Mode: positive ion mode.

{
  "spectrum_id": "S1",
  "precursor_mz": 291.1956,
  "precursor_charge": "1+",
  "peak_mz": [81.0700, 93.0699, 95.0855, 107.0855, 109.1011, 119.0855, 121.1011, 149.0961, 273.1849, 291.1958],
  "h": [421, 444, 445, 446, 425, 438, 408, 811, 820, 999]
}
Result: The ion is C18H27O3+. Observed at 604 s.
Peak formulas, by exact mass: m/z 81.0700 C6H9+; m/z 93.0699 C7H9+; m/z 95.0855 C7H11+; m/z 107.0855 C8H11+; m/z 109.1011 C8H13+; m/z 119.0855 C9H11+; m/z 149.0961 C10H13O+; m/z 273.1849 C18H25O2+; m/z 291.1958 precursor

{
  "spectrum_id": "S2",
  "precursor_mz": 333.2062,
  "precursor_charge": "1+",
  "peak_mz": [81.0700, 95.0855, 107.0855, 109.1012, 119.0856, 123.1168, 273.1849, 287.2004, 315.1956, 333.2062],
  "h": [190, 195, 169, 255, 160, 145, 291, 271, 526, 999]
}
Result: The ion is C20H29O4+. Observed at 606 s.
Peak formulas, by exact mass: m/z 81.0700 C6H9+; m/z 95.0855 C7H11+; m/z 107.0855 C8H11+; m/z 109.1012 C8H13+; m/z 119.0856 C9H11+; m/z 123.1168 C9H15+; m/z 273.1849 C18H25O2+; m/z 287.2004 C19H27O2+; m/z 315.1956 C20H27O3+; m/z 333.2062 precursor

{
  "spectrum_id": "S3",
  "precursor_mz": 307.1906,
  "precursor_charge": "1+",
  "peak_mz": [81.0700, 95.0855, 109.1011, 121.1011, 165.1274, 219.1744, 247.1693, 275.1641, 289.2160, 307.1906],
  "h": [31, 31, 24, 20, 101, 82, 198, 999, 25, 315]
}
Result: The ion is C18H27O4+. Observed at 606 s.
Peak formulas, by exact mass: m/z 165.1274 C11H17O+; m/z 219.1744 C15H23O+; m/z 247.1693 C16H23O2+; m/z 275.1641 C17H23O3+; m/z 307.1906 precursor

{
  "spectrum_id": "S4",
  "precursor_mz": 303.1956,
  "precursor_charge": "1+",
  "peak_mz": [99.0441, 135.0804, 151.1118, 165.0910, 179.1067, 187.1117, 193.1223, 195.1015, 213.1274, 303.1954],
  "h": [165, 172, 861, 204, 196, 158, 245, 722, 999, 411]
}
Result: The ion is C19H27O3+. Observed at 607 s.
Peak formulas, by exact mass: m/z 99.0441 C5H7O2+; m/z 135.0804 C9H11O+; m/z 151.1118 C10H15O+; m/z 165.0910 C10H13O2+; m/z 179.1067 C11H15O2+; m/z 187.1117 C13H15O+; m/z 193.1223 C12H17O2+; m/z 195.1015 C11H15O3+; m/z 213.1274 C15H17O+; m/z 303.1954 precursor

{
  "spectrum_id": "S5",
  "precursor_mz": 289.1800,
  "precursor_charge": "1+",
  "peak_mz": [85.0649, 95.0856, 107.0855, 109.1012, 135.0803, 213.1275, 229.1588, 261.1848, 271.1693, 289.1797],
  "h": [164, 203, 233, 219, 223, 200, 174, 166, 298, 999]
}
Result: The ion is C18H25O3+. Observed at 609 s.
Peak formulas, by exact mass: m/z 85.0649 C5H9O+; m/z 95.0856 C7H11+; m/z 107.0855 C8H11+; m/z 109.1012 C8H13+; m/z 135.0803 C9H11O+; m/z 213.1275 C15H17O+; m/z 229.1588 C16H21O+; m/z 261.1848 C17H25O2+; m/z 271.1693 C18H23O2+; m/z 289.1797 precursor

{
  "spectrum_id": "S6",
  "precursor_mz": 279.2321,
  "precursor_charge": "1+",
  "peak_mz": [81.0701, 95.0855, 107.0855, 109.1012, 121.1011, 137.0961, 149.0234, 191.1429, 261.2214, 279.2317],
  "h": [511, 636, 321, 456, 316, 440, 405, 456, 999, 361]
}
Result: The ion is C18H31O2+. Observed at 609 s.
Peak formulas, by exact mass: m/z 81.0701 C6H9+; m/z 95.0855 C7H11+; m/z 107.0855 C8H11+; m/z 109.1012 C8H13+; m/z 137.0961 C9H13O+; m/z 191.1429 C13H19O+; m/z 261.2214 C18H29O+; m/z 279.2317 precursor

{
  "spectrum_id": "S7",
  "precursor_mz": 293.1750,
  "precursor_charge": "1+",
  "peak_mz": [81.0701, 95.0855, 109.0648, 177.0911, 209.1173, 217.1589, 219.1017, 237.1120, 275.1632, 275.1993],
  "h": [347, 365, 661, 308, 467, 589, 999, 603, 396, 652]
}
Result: The ion is C17H25O4+. Observed at 610 s.
Peak formulas, by exact mass: m/z 81.0701 C6H9+; m/z 95.0855 C7H11+; m/z 109.0648 C7H9O+; m/z 177.0911 C11H13O2+; m/z 209.1173 C12H17O3+; m/z 217.1589 C15H21O+; m/z 219.1017 C13H15O3+; m/z 237.1120 C13H17O4+; m/z 275.1632 C17H23O3+

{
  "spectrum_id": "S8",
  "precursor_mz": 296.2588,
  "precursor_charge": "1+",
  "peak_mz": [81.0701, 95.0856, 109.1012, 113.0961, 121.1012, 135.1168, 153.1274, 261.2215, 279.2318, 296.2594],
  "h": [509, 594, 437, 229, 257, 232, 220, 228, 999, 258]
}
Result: The ion is C18H34NO2+. Observed at 612 s.
Peak formulas, by exact mass: m/z 81.0701 C6H9+; m/z 95.0856 C7H11+; m/z 109.1012 C8H13+; m/z 113.0961 C7H13O+; m/z 135.1168 C10H15+; m/z 153.1274 C10H17O+; m/z 261.2215 C18H29O+; m/z 279.2318 C18H31O2+; m/z 296.2594 precursor

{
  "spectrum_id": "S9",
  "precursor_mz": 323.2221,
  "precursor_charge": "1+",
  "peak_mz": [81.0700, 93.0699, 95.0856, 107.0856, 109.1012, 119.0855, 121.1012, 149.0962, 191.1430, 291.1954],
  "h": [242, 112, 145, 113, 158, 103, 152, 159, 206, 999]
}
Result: The ion is C19H31O4+. Observed at 612 s.
Peak formulas, by exact mass: m/z 81.0700 C6H9+; m/z 93.0699 C7H9+; m/z 95.0856 C7H11+; m/z 107.0856 C8H11+; m/z 109.1012 C8H13+; m/z 119.0855 C9H11+; m/z 149.0962 C10H13O+; m/z 191.1430 C13H19O+; m/z 291.1954 C18H27O3+

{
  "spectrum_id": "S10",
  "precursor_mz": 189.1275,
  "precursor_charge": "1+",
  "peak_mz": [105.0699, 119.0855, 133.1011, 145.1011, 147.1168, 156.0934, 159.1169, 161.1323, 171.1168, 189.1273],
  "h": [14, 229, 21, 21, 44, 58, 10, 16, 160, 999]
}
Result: The ion is C13H17O+. Observed at 613 s.
Peak formulas, by exact mass: m/z 105.0699 C8H9+; m/z 119.0855 C9H11+; m/z 145.1011 C11H13+; m/z 147.1168 C11H15+; m/z 156.0934 C12H12+•; m/z 159.1169 C12H15+; m/z 161.1323 C12H17+; m/z 171.1168 C13H15+; m/z 189.1273 precursor

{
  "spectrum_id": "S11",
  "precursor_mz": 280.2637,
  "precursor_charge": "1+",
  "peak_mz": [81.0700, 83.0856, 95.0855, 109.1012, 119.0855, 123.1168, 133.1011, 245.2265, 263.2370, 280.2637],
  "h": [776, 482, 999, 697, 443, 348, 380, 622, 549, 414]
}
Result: The ion is C18H34NO+. Observed at 613 s.
Peak formulas, by exact mass: m/z 81.0700 C6H9+; m/z 83.0856 C6H11+; m/z 95.0855 C7H11+; m/z 109.1012 C8H13+; m/z 119.0855 C9H11+; m/z 123.1168 C9H15+; m/z 245.2265 C18H29+; m/z 263.2370 C18H31O+; m/z 280.2637 precursor

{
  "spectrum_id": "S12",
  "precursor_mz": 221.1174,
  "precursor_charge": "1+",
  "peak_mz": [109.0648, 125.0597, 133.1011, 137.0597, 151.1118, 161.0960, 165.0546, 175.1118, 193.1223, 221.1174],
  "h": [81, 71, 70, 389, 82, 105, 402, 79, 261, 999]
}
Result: The ion is C13H17O3+. Observed at 613 s.
Peak formulas, by exact mass: m/z 109.0648 C7H9O+; m/z 125.0597 C7H9O2+; m/z 137.0597 C8H9O2+; m/z 151.1118 C10H15O+; m/z 161.0960 C11H13O+; m/z 165.0546 C9H9O3+; m/z 175.1118 C12H15O+; m/z 193.1223 C12H17O2+; m/z 221.1174 precursor

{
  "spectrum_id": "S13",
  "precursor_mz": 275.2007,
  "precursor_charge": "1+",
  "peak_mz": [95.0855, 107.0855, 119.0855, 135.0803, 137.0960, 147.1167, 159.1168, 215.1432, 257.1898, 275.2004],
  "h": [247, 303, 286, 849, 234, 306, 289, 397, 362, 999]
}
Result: The ion is C18H27O2+. Observed at 613 s.
Peak formulas, by exact mass: m/z 95.0855 C7H11+; m/z 107.0855 C8H11+; m/z 119.0855 C9H11+; m/z 135.0803 C9H11O+; m/z 137.0960 C9H13O+; m/z 147.1167 C11H15+; m/z 159.1168 C12H15+; m/z 215.1432 C15H19O+; m/z 257.1898 C18H25O+; m/z 275.2004 precursor

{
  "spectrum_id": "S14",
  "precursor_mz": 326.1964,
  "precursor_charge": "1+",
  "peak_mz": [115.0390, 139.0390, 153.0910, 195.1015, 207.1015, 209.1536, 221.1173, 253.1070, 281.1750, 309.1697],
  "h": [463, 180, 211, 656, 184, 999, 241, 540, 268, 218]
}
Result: Best ion formula, uncertain: C17H28NO5+. Observed at 617 s.
Peak formulas, by exact mass: m/z 115.0390 C5H7O3+; m/z 139.0390 C7H7O3+; m/z 153.0910 C9H13O2+; m/z 195.1015 C11H15O3+; m/z 207.1015 C12H15O3+; m/z 209.1536 C13H21O2+; m/z 221.1173 C13H17O3+; m/z 253.1070 C13H17O5+; m/z 281.1750 C16H25O4+; m/z 309.1697 C17H25O5+

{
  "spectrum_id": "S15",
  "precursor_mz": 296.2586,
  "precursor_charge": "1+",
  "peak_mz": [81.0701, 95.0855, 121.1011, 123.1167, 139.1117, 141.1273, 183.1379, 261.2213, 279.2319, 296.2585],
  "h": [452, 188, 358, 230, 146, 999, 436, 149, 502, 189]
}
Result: The ion is C18H34NO2+. Observed at 618 s.
Peak formulas, by exact mass: m/z 81.0701 C6H9+; m/z 95.0855 C7H11+; m/z 123.1167 C9H15+; m/z 139.1117 C9H15O+; m/z 141.1273 C9H17O+; m/z 183.1379 C11H19O2+; m/z 261.2213 C18H29O+; m/z 279.2319 C18H31O2+; m/z 296.2585 precursor

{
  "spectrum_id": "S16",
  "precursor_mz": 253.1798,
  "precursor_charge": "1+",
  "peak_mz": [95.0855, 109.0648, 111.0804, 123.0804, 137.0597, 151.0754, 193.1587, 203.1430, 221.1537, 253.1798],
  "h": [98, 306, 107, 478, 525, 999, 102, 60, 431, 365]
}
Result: The ion is C15H25O3+. Observed at 619 s.
Peak formulas, by exact mass: m/z 95.0855 C7H11+; m/z 109.0648 C7H9O+; m/z 111.0804 C7H11O+; m/z 137.0597 C8H9O2+; m/z 151.0754 C9H11O2+; m/z 193.1587 C13H21O+; m/z 203.1430 C14H19O+; m/z 221.1537 C14H21O2+; m/z 253.1798 precursor

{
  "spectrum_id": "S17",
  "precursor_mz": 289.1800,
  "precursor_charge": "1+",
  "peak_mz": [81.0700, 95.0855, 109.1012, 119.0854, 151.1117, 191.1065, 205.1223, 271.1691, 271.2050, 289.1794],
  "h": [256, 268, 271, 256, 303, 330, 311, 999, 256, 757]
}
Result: The ion is C18H25O3+. Observed at 621 s.
Peak formulas, by exact mass: m/z 81.0700 C6H9+; m/z 95.0855 C7H11+; m/z 109.1012 C8H13+; m/z 119.0854 C9H11+; m/z 151.1117 C10H15O+; m/z 191.1065 C12H15O2+; m/z 205.1223 C13H17O2+; m/z 271.1691 C18H23O2+; m/z 289.1794 precursor

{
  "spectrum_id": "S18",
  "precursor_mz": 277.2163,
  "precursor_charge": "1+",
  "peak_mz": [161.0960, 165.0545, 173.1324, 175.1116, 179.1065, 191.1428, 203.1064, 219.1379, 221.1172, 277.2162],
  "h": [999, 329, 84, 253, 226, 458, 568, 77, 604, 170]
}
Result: The ion is C18H29O2+. Observed at 622 s.
Peak formulas, by exact mass: m/z 161.0960 C11H13O+; m/z 173.1324 C13H17+; m/z 175.1116 C12H15O+; m/z 179.1065 C11H15O2+; m/z 191.1428 C13H19O+; m/z 219.1379 C14H19O2+; m/z 277.2162 precursor

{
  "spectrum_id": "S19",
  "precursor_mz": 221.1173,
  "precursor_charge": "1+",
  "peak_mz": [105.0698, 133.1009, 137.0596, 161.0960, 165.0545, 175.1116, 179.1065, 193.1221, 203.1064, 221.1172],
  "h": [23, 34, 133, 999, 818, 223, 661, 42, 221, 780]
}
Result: The ion is C13H17O3+. Observed at 622 s.
Peak formulas, by exact mass: m/z 137.0596 C8H9O2+; m/z 161.0960 C11H13O+; m/z 165.0545 C9H9O3+; m/z 175.1116 C12H15O+; m/z 179.1065 C11H15O2+; m/z 193.1221 C12H17O2+; m/z 203.1064 C13H15O2+; m/z 221.1172 precursor

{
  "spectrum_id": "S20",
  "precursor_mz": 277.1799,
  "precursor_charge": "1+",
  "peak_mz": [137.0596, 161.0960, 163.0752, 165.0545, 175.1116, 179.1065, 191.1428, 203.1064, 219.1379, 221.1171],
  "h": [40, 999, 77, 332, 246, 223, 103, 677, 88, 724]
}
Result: The ion is C17H25O3+. Observed at 623 s.
Peak formulas, by exact mass: m/z 161.0960 C11H13O+; m/z 163.0752 C10H11O2+; m/z 165.0545 C9H9O3+; m/z 175.1116 C12H15O+; m/z 179.1065 C11H15O2+; m/z 191.1428 C13H19O+; m/z 203.1064 C13H15O2+; m/z 219.1379 C14H19O2+; m/z 221.1171 C13H17O3+
Possible structures for C17H24O3 [M+H]+ (probability): CC(C)(C)C1=CC(=CC(=O)CO)C=C(C(C)(C)C)C1=O (0.10); other (0.90)

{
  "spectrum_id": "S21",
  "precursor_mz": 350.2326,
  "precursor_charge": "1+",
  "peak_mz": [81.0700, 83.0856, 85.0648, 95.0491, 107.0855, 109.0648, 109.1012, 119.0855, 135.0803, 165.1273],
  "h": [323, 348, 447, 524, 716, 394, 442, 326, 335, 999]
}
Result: Ion C20H32NO4+, likely [M+NH4]+ of C20H28O4; structure open. Observed at 625 s.
Peak formulas, by exact mass: m/z 81.0700 C6H9+; m/z 83.0856 C6H11+; m/z 85.0648 C5H9O+; m/z 95.0491 C6H7O+; m/z 107.0855 C8H11+; m/z 109.0648 C7H9O+; m/z 109.1012 C8H13+; m/z 119.0855 C9H11+; m/z 135.0803 C9H11O+; m/z 165.1273 C11H17O+

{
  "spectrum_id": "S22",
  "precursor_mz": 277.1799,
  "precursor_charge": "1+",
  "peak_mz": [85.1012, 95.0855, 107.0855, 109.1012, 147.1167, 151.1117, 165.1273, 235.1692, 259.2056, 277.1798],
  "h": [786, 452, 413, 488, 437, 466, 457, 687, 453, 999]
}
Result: The ion is C17H25O3+. Observed at 629 s.
Peak formulas, by exact mass: m/z 85.1012 C6H13+; m/z 95.0855 C7H11+; m/z 107.0855 C8H11+; m/z 109.1012 C8H13+; m/z 147.1167 C11H15+; m/z 151.1117 C10H15O+; m/z 165.1273 C11H17O+; m/z 235.1692 C15H23O2+; m/z 277.1798 precursor
Possible structures for C17H24O3 [M+H]+ (probability): (2-methoxy-4-prop-1-enylphenyl) heptanoate, CC=Cc1ccc(OC(=O)CCCCCC)c(OC)c1 (0.07); 1-(4-hydroxy-3-methoxyphenyl)dec-2-en-4-one, CCCCCCC(=O)C=CCc1ccc(O)c(OC)c1 (0.04); other (0.89)

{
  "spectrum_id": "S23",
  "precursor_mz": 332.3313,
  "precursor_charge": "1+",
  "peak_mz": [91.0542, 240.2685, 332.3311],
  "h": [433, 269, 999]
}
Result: Benzyl-dimethyl-tetradecylammonium, CCCCCCCCCCCCCC[N+](C)(C)Cc1ccccc1 or a close isomer (C23H42N, [M]+). Class: Benzene and substituted derivatives. Observed at 629 s.
Peak formulas, by exact mass: m/z 91.0542 C7H7+; m/z 240.2685 C16H34N+; m/z 332.3311 precursor
Possible structures for C23H42N [M]+ (probability): Benzyl-dimethyl-tetradecylammonium, CCCCCCCCCCCCCC[N+](C)(C)Cc1ccccc1 (0.99); other (0.01)

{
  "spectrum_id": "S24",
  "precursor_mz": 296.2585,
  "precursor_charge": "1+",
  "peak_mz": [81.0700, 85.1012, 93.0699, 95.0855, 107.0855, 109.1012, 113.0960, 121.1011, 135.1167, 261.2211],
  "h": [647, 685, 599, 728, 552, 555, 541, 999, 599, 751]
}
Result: The ion is C18H34NO2+. Observed at 630 s.
Peak formulas, by exact mass: m/z 81.0700 C6H9+; m/z 85.1012 C6H13+; m/z 93.0699 C7H9+; m/z 95.0855 C7H11+; m/z 107.0855 C8H11+; m/z 109.1012 C8H13+; m/z 113.0960 C7H13O+; m/z 135.1167 C10H15+; m/z 261.2211 C18H29O+

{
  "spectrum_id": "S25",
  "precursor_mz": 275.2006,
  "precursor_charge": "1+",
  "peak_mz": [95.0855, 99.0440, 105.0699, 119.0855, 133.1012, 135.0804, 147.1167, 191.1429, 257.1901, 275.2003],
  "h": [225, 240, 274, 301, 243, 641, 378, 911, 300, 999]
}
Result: The ion is C18H27O2+. Observed at 633 s.
Peak formulas, by exact mass: m/z 95.0855 C7H11+; m/z 99.0440 C5H7O2+; m/z 105.0699 C8H9+; m/z 119.0855 C9H11+; m/z 135.0804 C9H11O+; m/z 147.1167 C11H15+; m/z 191.1429 C13H19O+; m/z 257.1901 C18H25O+; m/z 275.2003 precursor

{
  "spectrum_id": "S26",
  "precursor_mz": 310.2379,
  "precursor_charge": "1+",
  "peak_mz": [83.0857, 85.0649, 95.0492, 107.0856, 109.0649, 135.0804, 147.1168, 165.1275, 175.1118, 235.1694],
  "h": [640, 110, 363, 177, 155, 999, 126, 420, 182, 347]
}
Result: The ion is C18H32NO3+. Observed at 635 s.
Peak formulas, by exact mass: m/z 83.0857 C6H11+; m/z 85.0649 C5H9O+; m/z 95.0492 C6H7O+; m/z 107.0856 C8H11+; m/z 109.0649 C7H9O+; m/z 135.0804 C9H11O+; m/z 147.1168 C11H15+; m/z 165.1275 C11H17O+; m/z 235.1694 C15H23O2+

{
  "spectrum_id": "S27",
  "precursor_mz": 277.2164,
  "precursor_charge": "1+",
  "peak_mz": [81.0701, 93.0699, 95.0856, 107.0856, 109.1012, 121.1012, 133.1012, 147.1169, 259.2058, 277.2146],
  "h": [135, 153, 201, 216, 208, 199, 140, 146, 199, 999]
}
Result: The ion is C18H29O2+. Observed at 637 s.
Peak formulas, by exact mass: m/z 81.0701 C6H9+; m/z 93.0699 C7H9+; m/z 95.0856 C7H11+; m/z 107.0856 C8H11+; m/z 109.1012 C8H13+; m/z 147.1169 C11H15+; m/z 259.2058 C18H27O+; m/z 277.2146 precursor

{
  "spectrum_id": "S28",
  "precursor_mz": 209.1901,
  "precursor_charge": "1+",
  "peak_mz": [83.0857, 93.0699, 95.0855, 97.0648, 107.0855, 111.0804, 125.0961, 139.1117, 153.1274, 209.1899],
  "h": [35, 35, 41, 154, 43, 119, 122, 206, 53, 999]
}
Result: The ion is C14H25O+. Observed at 638 s.
Peak formulas, by exact mass: m/z 83.0857 C6H11+; m/z 93.0699 C7H9+; m/z 95.0855 C7H11+; m/z 97.0648 C6H9O+; m/z 107.0855 C8H11+; m/z 111.0804 C7H11O+; m/z 125.0961 C8H13O+; m/z 139.1117 C9H15O+; m/z 153.1274 C10H17O+; m/z 209.1899 precursor

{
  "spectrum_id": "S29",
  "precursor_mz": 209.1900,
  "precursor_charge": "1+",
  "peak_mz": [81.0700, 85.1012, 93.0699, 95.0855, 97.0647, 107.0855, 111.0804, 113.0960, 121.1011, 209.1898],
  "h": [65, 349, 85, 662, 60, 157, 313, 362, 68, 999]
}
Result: The ion is C14H25O+. Observed at 643 s.
Peak formulas, by exact mass: m/z 81.0700 C6H9+; m/z 85.1012 C6H13+; m/z 93.0699 C7H9+; m/z 95.0855 C7H11+; m/z 97.0647 C6H9O+; m/z 107.0855 C8H11+; m/z 111.0804 C7H11O+; m/z 113.0960 C7H13O+; m/z 209.1898 precursor

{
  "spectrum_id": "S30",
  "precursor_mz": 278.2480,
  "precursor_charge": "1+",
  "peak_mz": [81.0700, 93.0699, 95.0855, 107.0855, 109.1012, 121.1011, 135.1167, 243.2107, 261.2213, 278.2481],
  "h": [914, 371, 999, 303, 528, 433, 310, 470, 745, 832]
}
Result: The ion is C18H32NO+. Observed at 647 s.
Peak formulas, by exact mass: m/z 81.0700 C6H9+; m/z 93.0699 C7H9+; m/z 95.0855 C7H11+; m/z 107.0855 C8H11+; m/z 109.1012 C8H13+; m/z 135.1167 C10H15+; m/z 243.2107 C18H27+; m/z 261.2213 C18H29O+; m/z 278.2481 precursor

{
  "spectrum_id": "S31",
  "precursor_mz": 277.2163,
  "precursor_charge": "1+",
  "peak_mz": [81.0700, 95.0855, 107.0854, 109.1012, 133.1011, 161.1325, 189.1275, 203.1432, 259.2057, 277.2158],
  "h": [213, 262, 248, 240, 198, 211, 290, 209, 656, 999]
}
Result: The ion is C18H29O2+. Observed at 648 s.
Peak formulas, by exact mass: m/z 81.0700 C6H9+; m/z 95.0855 C7H11+; m/z 107.0854 C8H11+; m/z 109.1012 C8H13+; m/z 161.1325 C12H17+; m/z 189.1275 C13H17O+; m/z 203.1432 C14H19O+; m/z 259.2057 C18H27O+; m/z 277.2158 precursor

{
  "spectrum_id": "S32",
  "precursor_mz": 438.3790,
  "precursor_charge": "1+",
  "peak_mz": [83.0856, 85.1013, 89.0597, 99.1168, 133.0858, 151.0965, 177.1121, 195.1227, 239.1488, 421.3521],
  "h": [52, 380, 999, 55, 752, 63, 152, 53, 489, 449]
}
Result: Ion C23H52NO6+, likely [M+NH4]+ of C23H48O6; structure open. Observed at 652 s.
Peak formulas, by exact mass: m/z 83.0856 C6H11+; m/z 85.1013 C6H13+; m/z 99.1168 C7H15+; m/z 151.0965 C6H15O4+; m/z 195.1227 C8H19O5+; m/z 239.1488 C10H23O6+; m/z 421.3521 C23H49O6+
Possible structures for C23H48O6 [M+NH4]+ (probability): 2-[2-[2-[2-(2-tridecoxyethoxy)ethoxy]ethoxy]ethoxy]ethanol, CCCCCCCCCCCCCOCCOCCOCCOCCOCCO (0.30); other (0.70)

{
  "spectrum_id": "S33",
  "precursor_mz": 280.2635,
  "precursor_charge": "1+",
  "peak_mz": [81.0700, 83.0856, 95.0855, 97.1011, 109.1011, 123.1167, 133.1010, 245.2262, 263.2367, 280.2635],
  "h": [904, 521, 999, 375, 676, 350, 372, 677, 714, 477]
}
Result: The ion is C18H34NO+. Class: Fatty Acyls. Observed at 653 s.
Peak formulas, by exact mass: m/z 81.0700 C6H9+; m/z 83.0856 C6H11+; m/z 95.0855 C7H11+; m/z 97.1011 C7H13+; m/z 109.1011 C8H13+; m/z 123.1167 C9H15+; m/z 245.2262 C18H29+; m/z 263.2367 C18H31O+; m/z 280.2635 precursor

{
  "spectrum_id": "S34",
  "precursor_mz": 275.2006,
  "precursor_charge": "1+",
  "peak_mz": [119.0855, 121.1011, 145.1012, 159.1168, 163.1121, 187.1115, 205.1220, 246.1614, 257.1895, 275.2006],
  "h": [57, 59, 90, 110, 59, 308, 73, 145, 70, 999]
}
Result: The ion is C18H27O2+. Observed at 660 s.
Peak formulas, by exact mass: m/z 119.0855 C9H11+; m/z 145.1012 C11H13+; m/z 159.1168 C12H15+; m/z 163.1121 C11H15O+; m/z 187.1115 C13H15O+; m/z 205.1220 C13H17O2+; m/z 246.1614 C16H22O2+•; m/z 257.1895 C18H25O+; m/z 275.2006 precursor

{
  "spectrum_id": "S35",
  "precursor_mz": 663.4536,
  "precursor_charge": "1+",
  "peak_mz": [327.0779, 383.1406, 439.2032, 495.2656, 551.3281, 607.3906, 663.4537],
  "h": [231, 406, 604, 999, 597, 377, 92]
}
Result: [M+H]+ of Tris(2,4-di-tert-butylphenyl)phosphate (C42H63O4P); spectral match. c1(OP(=O)(Oc2ccc(C(C)(C)C)cc2C(C)(C)C)Oc2ccc(C(C)(C)C)cc2C(C)(C)C)ccc(C(C)(C)C)cc1C(C)(C)C Isomers are not excluded. Compound class: Organic acids and derivatives > Organic phosphoric acids and derivatives. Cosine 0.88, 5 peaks. Observed at 664 s.
Peak formulas, by exact mass: m/z 383.1406 C22H24O4P+; m/z 439.2032 C26H32O4P+; m/z 495.2656 C30H40O4P+; m/z 551.3281 C34H48O4P+; m/z 607.3906 C38H56O4P+; m/z 663.4537 precursor

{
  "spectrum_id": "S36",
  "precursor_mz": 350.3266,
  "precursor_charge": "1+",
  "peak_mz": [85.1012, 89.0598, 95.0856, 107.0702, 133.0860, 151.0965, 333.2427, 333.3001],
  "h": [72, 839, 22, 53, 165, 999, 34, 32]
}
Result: Ion C19H44NO4+, likely [M+NH4]+ of C19H40O4; structure open. Class: Organooxygen compounds. Observed at 665 s.
Peak formulas, by exact mass: m/z 85.1012 C6H13+; m/z 107.0702 C4H11O3+; m/z 151.0965 C6H15O4+
Possible structures for C19H40O4 [M+NH4]+ (probability): 2-[2-(2-tridecoxyethoxy)ethoxy]ethanol, CCCCCCCCCCCCCOCCOCCOCCO (0.50); 2-[2-(2-tridecan-2-yloxyethoxy)ethoxy]ethanol, CCCCCCCCCCCC(C)OCCOCCOCCO (0.09); other (0.41)

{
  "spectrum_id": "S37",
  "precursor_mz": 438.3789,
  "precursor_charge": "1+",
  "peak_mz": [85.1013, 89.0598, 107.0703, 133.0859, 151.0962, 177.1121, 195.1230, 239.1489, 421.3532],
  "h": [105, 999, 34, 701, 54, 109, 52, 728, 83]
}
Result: Ion C23H52NO6+, likely [M+NH4]+ of C23H48O6; structure open. Class: Organooxygen compounds. Observed at 665 s.
Peak formulas, by exact mass: m/z 85.1013 C6H13+; m/z 151.0962 C6H15O4+; m/z 195.1230 C8H19O5+; m/z 239.1489 C10H23O6+; m/z 421.3532 C23H49O6+
Possible structures for C23H48O6 [M+NH4]+ (probability): 2-[2-[2-[2-(2-tridecoxyethoxy)ethoxy]ethoxy]ethoxy]ethanol, CCCCCCCCCCCCCOCCOCCOCCOCCOCCO (0.22); CCCCCCCCCCCC(C)OCCOCCOCCOCCOCCO (in silico) (0.05); other (0.73)

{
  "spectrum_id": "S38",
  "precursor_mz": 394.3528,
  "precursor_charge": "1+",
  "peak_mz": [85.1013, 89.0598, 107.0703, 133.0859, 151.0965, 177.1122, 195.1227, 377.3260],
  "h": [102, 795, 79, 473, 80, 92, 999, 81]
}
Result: Ion C21H48NO5+, likely [M+NH4]+ of C21H44O5; structure open. Observed at 665 s.
Peak formulas, by exact mass: m/z 85.1013 C6H13+; m/z 107.0703 C4H11O3+; m/z 151.0965 C6H15O4+; m/z 195.1227 C8H19O5+; m/z 377.3260 C21H45O5+
Possible structures for C21H44O5 [M+NH4]+ (probability): 2-[2-[2-(2-tridecoxyethoxy)ethoxy]ethoxy]ethanol, CCCCCCCCCCCCCOCCOCCOCCOCCO (0.13); 2-[2-[2-(2-tridecan-7-yloxyethoxy)ethoxy]ethoxy]ethanol, CCCCCCC(CCCCCC)OCCOCCOCCOCCO (0.06); CCCCCCCCCCCC(C)OCCOCCOCCOCCO (in silico) (0.04); other (0.77)

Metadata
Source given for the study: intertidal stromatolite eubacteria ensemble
Instrument: Q Exactive
Run details: extract: methanol (100%); material: pool water (dissolved organic matter); site: S6; setting: stromatolite barrage pool; method: C18 reverse phase, positive ESI, Q Exactive
Dataset: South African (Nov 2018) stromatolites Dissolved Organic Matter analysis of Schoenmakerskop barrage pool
